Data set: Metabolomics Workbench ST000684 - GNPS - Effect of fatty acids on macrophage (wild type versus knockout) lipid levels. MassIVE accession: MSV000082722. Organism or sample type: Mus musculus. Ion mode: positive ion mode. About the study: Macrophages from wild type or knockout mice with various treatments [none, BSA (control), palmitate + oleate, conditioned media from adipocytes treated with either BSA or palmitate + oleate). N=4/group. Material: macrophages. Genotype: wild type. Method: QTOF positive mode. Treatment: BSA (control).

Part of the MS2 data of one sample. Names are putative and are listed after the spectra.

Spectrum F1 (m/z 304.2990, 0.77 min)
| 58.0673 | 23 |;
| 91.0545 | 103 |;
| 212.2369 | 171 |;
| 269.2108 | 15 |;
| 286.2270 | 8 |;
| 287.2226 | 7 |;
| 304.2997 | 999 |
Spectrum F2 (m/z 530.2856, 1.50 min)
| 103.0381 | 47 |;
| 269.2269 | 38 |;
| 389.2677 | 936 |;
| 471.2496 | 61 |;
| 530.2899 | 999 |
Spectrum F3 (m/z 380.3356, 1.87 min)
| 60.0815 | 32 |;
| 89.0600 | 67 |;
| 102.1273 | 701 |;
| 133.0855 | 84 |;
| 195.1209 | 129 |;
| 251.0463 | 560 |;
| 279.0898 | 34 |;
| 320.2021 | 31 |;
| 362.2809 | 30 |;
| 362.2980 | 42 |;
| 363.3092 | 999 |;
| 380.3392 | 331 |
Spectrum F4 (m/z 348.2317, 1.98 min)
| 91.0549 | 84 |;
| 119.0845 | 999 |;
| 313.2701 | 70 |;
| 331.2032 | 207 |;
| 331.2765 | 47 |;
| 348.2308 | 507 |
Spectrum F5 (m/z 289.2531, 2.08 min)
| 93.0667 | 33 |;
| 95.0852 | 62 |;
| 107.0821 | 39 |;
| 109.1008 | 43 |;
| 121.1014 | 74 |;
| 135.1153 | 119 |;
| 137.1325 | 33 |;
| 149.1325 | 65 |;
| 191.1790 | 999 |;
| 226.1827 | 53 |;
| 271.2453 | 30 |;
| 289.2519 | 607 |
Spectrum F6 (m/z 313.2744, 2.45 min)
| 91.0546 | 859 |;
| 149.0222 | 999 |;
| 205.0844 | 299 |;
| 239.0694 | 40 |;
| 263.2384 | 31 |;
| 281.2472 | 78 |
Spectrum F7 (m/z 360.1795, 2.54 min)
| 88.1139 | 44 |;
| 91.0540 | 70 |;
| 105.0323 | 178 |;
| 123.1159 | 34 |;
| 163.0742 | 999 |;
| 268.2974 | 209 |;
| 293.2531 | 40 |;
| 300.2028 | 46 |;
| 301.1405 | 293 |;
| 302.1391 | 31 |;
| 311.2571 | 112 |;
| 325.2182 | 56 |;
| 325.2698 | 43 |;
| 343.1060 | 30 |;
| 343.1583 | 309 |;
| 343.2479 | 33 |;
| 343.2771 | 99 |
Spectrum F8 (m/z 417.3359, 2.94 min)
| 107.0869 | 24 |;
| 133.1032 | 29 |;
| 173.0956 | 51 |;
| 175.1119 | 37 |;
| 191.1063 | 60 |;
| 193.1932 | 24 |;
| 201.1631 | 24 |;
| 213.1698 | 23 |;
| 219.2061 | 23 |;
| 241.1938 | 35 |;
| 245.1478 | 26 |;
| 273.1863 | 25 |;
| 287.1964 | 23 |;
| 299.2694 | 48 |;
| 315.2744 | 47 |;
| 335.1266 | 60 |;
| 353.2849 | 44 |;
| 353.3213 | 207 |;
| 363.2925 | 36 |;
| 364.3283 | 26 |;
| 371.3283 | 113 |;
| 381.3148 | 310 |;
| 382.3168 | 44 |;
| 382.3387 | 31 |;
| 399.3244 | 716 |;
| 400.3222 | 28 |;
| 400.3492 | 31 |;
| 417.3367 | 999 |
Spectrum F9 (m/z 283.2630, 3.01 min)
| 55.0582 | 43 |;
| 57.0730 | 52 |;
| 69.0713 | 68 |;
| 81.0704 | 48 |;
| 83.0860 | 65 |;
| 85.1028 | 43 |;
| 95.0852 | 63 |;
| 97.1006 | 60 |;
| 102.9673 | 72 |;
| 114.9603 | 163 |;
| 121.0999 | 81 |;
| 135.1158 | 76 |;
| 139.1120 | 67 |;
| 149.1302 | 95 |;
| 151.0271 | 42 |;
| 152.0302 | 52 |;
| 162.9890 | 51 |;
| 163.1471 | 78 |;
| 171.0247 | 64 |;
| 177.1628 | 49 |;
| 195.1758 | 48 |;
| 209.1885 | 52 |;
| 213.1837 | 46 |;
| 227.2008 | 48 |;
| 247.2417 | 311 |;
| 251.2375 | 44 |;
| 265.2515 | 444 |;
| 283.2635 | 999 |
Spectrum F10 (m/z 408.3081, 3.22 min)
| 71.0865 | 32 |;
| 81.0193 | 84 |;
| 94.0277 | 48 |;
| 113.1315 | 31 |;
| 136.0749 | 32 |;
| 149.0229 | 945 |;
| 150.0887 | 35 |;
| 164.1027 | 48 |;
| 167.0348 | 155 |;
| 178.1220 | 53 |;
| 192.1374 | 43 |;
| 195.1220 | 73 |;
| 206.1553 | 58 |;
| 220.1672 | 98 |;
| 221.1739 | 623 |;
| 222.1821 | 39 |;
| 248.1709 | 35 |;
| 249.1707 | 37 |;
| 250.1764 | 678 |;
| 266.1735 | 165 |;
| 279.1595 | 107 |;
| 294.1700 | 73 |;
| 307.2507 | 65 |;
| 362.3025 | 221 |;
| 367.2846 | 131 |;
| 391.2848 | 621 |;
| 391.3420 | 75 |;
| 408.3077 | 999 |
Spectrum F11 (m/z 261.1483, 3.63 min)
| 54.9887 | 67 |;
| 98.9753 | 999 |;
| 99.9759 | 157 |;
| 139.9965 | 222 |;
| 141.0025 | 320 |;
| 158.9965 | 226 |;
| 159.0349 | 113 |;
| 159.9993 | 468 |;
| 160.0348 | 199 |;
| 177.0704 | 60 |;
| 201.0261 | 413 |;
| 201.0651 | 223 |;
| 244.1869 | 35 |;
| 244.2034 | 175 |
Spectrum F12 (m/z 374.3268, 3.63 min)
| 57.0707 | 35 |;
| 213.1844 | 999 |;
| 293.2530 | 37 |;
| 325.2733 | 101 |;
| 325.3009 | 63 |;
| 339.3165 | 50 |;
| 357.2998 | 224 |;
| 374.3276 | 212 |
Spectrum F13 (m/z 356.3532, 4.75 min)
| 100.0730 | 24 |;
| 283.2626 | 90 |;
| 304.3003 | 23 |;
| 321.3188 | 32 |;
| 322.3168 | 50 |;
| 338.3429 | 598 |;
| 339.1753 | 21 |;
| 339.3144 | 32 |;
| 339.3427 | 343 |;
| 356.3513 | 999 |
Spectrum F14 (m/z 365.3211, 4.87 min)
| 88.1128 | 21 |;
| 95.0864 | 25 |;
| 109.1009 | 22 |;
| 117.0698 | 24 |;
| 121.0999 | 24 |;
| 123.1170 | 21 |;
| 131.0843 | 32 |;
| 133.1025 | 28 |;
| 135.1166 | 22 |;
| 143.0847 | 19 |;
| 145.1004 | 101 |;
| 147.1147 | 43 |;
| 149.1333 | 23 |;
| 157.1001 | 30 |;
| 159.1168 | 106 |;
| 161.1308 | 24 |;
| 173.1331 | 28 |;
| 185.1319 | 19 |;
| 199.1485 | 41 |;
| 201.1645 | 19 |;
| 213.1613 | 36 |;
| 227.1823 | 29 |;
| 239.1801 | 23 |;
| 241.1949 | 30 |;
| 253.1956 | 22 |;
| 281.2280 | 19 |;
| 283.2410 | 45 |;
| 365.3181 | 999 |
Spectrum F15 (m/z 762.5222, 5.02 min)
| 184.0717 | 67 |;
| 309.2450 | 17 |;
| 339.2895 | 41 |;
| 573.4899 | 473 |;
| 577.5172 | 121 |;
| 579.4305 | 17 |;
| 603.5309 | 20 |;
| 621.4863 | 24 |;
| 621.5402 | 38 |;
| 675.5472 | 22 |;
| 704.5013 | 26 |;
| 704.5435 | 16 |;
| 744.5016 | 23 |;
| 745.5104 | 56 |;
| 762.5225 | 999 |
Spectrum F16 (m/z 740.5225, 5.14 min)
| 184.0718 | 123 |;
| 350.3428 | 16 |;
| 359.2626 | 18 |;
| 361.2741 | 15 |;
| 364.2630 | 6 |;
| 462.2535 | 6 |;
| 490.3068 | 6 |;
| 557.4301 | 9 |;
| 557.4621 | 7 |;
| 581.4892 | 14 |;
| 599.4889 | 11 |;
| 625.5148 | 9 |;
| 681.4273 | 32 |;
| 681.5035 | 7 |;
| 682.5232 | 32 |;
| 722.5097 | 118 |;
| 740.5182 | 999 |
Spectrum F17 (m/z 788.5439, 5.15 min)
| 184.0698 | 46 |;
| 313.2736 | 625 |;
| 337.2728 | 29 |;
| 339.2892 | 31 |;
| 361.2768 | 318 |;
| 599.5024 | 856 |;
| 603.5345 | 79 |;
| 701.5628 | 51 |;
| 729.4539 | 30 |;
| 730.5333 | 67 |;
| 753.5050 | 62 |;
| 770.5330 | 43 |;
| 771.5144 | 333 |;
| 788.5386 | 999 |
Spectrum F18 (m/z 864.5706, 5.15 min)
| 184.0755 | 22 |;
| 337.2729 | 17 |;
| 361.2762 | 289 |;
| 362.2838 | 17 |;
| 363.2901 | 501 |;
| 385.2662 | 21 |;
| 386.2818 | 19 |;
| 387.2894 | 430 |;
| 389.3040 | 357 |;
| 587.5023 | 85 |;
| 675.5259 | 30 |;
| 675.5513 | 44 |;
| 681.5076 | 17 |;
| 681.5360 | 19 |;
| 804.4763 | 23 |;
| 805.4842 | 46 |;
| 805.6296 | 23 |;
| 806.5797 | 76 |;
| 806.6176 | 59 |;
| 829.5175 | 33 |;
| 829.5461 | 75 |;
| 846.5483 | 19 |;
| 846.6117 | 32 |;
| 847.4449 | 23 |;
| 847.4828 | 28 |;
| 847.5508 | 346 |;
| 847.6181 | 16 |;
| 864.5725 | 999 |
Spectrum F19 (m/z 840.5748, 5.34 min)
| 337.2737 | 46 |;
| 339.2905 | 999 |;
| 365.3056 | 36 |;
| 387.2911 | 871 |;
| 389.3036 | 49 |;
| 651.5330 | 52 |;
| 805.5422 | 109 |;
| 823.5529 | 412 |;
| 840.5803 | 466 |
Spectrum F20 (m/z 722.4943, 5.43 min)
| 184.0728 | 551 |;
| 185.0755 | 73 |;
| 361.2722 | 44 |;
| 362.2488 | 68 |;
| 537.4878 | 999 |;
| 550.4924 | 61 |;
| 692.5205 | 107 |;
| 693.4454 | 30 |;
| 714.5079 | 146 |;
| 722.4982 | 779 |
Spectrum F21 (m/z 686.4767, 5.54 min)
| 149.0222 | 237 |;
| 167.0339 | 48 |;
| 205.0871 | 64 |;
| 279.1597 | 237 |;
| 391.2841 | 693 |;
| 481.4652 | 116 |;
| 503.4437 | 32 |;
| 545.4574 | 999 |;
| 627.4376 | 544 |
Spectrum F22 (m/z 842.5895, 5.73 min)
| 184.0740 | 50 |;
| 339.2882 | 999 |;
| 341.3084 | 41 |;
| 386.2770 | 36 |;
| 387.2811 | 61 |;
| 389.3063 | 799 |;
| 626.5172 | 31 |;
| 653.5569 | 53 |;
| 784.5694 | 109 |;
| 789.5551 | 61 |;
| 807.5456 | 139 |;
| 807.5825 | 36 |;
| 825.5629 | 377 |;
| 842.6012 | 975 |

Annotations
F1 (304.2990): [M]+ of C21H38N: Benzododecinium, CCCCCCCCCCCC[N+](C)(C)Cc1ccccc1, or an isomer much like it. (p = 0.94).
Chance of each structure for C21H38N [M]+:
Benzododecinium, CCCCCCCCCCCC[N+](C)(C)Cc1ccccc1 (0.94)
other (0.06)
Peaks:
91.0545 C7H7+
212.2369 C14H30N+ (C7H8 lost)
304.2997 C21H38N+ (precursor)
F2 (530.2856): The ion is C26H45NO8P+. (p = 0.97).
Peaks:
103.0381 C4H7O3+
269.2269 C20H29+
389.2677 C24H37O4+ (C2H8NO4P lost)
471.2496 C24H40O7P+ (C2H5NO lost)
530.2899 C26H45NO8P+ (precursor)
F3 (380.3356): The ion is C20H46NO5+.
Peaks:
363.3092 C20H43O5+ (NH3 lost)
380.3392 C20H46NO5+ (precursor)
F4 (348.2317): C24H30NO+; most likely C24H26O as [M+NH4]+. No structure assigned. (p = 0.90).
Chance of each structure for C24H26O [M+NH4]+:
2,4-Bis(1-methyl-1-phenylethyl)phenol, CC(C)(c1ccccc1)c1ccc(O)c(C(C)(C)c2ccccc2)c1 (0.18)
3,5-bis(2-phenylpropan-2-yl)phenol, CC(C)(c1ccccc1)c1cc(O)cc(C(C)(C)c2ccccc2)c1 (0.03)
other (0.79)
Peaks:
91.0549 C7H7+
119.0845 C9H11+
331.2032 C24H27O+ (NH3 lost)
348.2308 C24H30NO+ (precursor)
F5 (289.2531): The ion is C20H33O+.
Peaks:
95.0852 C7H11+ (C13H22O lost)
109.1008 C8H13+ (C12H20O lost)
121.1014 C9H13+ (C11H20O lost)
149.1325 C11H17+ (C9H16O lost)
191.1790 C14H23+ (C6H10O lost)
289.2519 C20H33O+ (precursor)
F6 (313.2744): Unknown.
F7 (360.1795): The ion is C20H26NO5+. (p = 0.91).
Peaks:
91.0540 C7H7+
105.0323 C7H5O+
163.0742 C10H11O2+ (C10H15NO3 lost)
F8 (417.3359): The ion is C27H45O3+. (p = 1.00).
Peaks:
173.0956 C12H13O+
175.1119 C12H15O+
191.1063 C12H15O2+
241.1938 C18H25+ (C9H20O3 lost)
353.2849 C25H37O+ (C2H8O2 lost)
353.3213 C26H41+ (CH2O2 + H2O lost)
371.3283 C26H43O+ (CH2O2 lost)
381.3148 C27H41O+ (2 H2O lost)
399.3244 C27H43O2+ (H2O lost)
417.3367 C27H45O3+ (precursor)
F9 (283.2630): The ion is C18H35O2+. (p = 1.00).
Peaks:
81.0704 C6H9+
83.0860 C6H11+
95.0852 C7H11+ (C11H24O2 lost)
97.1006 C7H13+ (C11H22O2 lost)
135.1158 C10H15+ (C8H20O2 lost)
139.1120 C9H15O+ (C9H20O lost)
209.1885 C14H25O+ (C4H10O lost)
213.1837 C13H25O2+ (C5H10 lost)
227.2008 C14H27O2+ (C4H8 lost)
247.2417 C18H31+ (2 H2O lost)
251.2375 C17H31O+ (CH4O lost)
265.2515 C18H33O+ (H2O lost)
283.2635 C18H35O2+ (precursor)
F10 (408.3081): The ion is C24H42NO4+. (p = 0.99).
Peaks:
149.0229 C8H5O3+
178.1220 C11H16NO+
192.1374 C12H18NO+
221.1739 C11H25O4+ (C13H17N lost)
266.1735 C15H24NO3+ (C9H18O lost)
279.1595 C16H23O4+ (C8H19N lost)
294.1700 C16H24NO4+ (C8H18 lost)
362.3025 C23H40NO2+ (CH2O2 lost)
367.2846 C22H39O4+ (C2H3N lost)
391.2848 C24H39O4+ (NH3 lost)
408.3077 C24H42NO4+ (precursor)
F11 (261.1483): Not annotated.
F12 (374.3268): C21H44NO4+; most likely C21H40O4 as [M+NH4]+. No structure assigned. (p = 0.90).
Chance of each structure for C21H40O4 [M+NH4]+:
CCCCC(CC)C(=O)OCC(C)(C)COC(=O)C(CC)CCCC (0.41)
5-(2-ethylhexanoyloxy)pentyl 2-ethylhexanoate, CCCCC(CC)C(=O)OCCCCCOC(=O)C(CC)CCCC (0.12)
[4-(2-ethylhexanoyloxy)-3-methylbutyl] 2-ethylhexanoate, CCCCC(CC)C(=O)OCCC(C)COC(=O)C(CC)CCCC (0.05)
1-(2-ethylhexanoyloxy)pentyl 2-ethylhexanoate, CCCCC(OC(=O)C(CC)CCCC)OC(=O)C(CC)CCCC (0.04)
other (0.38)
Peaks:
213.1844 C13H25O2+ (C8H19NO2 lost)
325.2733 C20H37O3+ (CH7NO lost)
357.2998 C21H41O4+ (NH3 lost)
374.3276 C21H44NO4+ (precursor)
F13 (356.3532): The ion is C22H46NO2+. (p = 0.99).
Chance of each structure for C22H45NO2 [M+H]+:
2-(diethylamino)ethyl hexadecanoate, CCCCCCCCCCCCCCCC(=O)OCCN(CC)CC (0.10)
other (0.90)
Peaks:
283.2626 C18H35O2+ (C4H11N lost)
338.3429 C22H44NO+ (H2O lost)
356.3513 C22H46NO2+ (precursor)
F14 (365.3211): The ion is C27H41+.
Chance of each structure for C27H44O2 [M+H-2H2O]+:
CC(C)=CCCC(C)C1CCC2C3C(O)C=C4CC(O)CCC4(C)C3CCC12C (0.09)
cholesta-5,7-dien-3beta,25-diol, CC(CCCC(C)(C)O)C1CCC2C3=CC=C4CC(O)CCC4(C)C3CCC21C (0.04)
other (0.87)
Peaks:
109.1009 C8H13+
117.0698 C9H9+
121.0999 C9H13+
123.1170 C9H15+
131.0843 C10H11+
135.1166 C10H15+
143.0847 C11H11+
145.1004 C11H13+
157.1001 C12H13+
159.1168 C12H15+
173.1331 C13H17+ (C14H24 lost)
185.1319 C14H17+ (C13H24 lost)
199.1485 C15H19+ (C12H22 lost)
201.1645 C15H21+ (C12H20 lost)
239.1801 C18H23+ (C9H18 lost)
241.1949 C18H25+ (C9H16 lost)
253.1956 C19H25+ (C8H16 lost)
283.2410 C21H31+ (C6H10 lost)
365.3181 C27H41+ (precursor)
F15 (762.5222): The ion is C40H77NO10P+. (p = 0.97).
Peaks:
184.0717 C9H12O4+•
339.2895 C21H39O3+
577.5172 C37H69O4+ (C3H8NO6P lost)
603.5309 C39H71O4+ (CH6NO6P lost)
621.5402 C39H73O5+ (CH4NO5P lost)
762.5225 C40H77NO10P+ (precursor)
F16 (740.5225): Ion formula probably C41H75NO8P+. (p = 0.78).
Peaks:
184.0718 C5H15NO4P+
350.3428 C23H44NO+
361.2741 C23H37O3+
364.2630 C25H34NO+
557.4301 C32H62O5P+ (C9H13NO3 lost)
722.5097 C41H73NO7P+ (H2O lost)
740.5182 C41H75NO8P+ (precursor)
F17 (788.5439): The ion is C42H79NO10P+.
Peaks:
313.2736 C19H37O3+
361.2768 C26H35N+•
599.5024 C39H67O4+ (C3H12NO6P lost)
603.5345 C39H71O4+ (C3H8NO6P lost)
730.5333 C40H77NO8P+ (C2H2O2 lost)
753.5050 C42H74O9P+ (H2O + NH3 lost)
770.5330 C42H77NO9P+ (H2O lost)
771.5144 C42H76O10P+ (NH3 lost)
788.5386 C42H79NO10P+ (precursor)
F18 (864.5706): The ion is C48H83NO10P+. (p = 0.97).
Peaks:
184.0755 C12H10NO+
361.2762 C26H35N+•
363.2901 C23H39O3+
387.2894 C25H39O3+
389.3040 C25H41O3+
587.5023 C38H67O4+
675.5513 C42H75O6+ (C6H8NO4P lost)
847.5508 C48H80O10P+ (NH3 lost)
864.5725 C48H83NO10P+ (precursor)
F19 (840.5748): The ion is C46H83NO10P+. (p = 0.99).
Peaks:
337.2737 C21H37O3+
389.3036 C25H41O3+
840.5803 C46H83NO10P+ (precursor)
F20 (722.4943): [M+H]+ of PS 31:0, C37H72NO10P (rule-based lipid annotation).
Peaks:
361.2722 C23H37O3+
362.2488 C25H32NO+
537.4878 C34H65O4+ (C3H8NO6P lost)
550.4924 C31H69NO4P+ (C6H4O6 lost)
722.4982 C37H73NO10P+ (precursor)
F21 (686.4767): Level 3: PE 32:3 | C37H68NO8P | [M+H]+.
Peaks:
149.0222 C8H5O3+
167.0339 C8H7O4+
279.1597 C16H23O4+
391.2841 C24H39O4+
481.4652 C34H59N+•
545.4574 C35H61O4+ (C2H8NO4P lost)
627.4376 C35H64O7P+ (C2H5NO lost)
F22 (842.5895): The ion is C46H85NO10P+. Class: Glycerophospholipids.
Peaks:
339.2882 C21H39O3+
825.5629 C46H82O10P+ (NH3 lost)
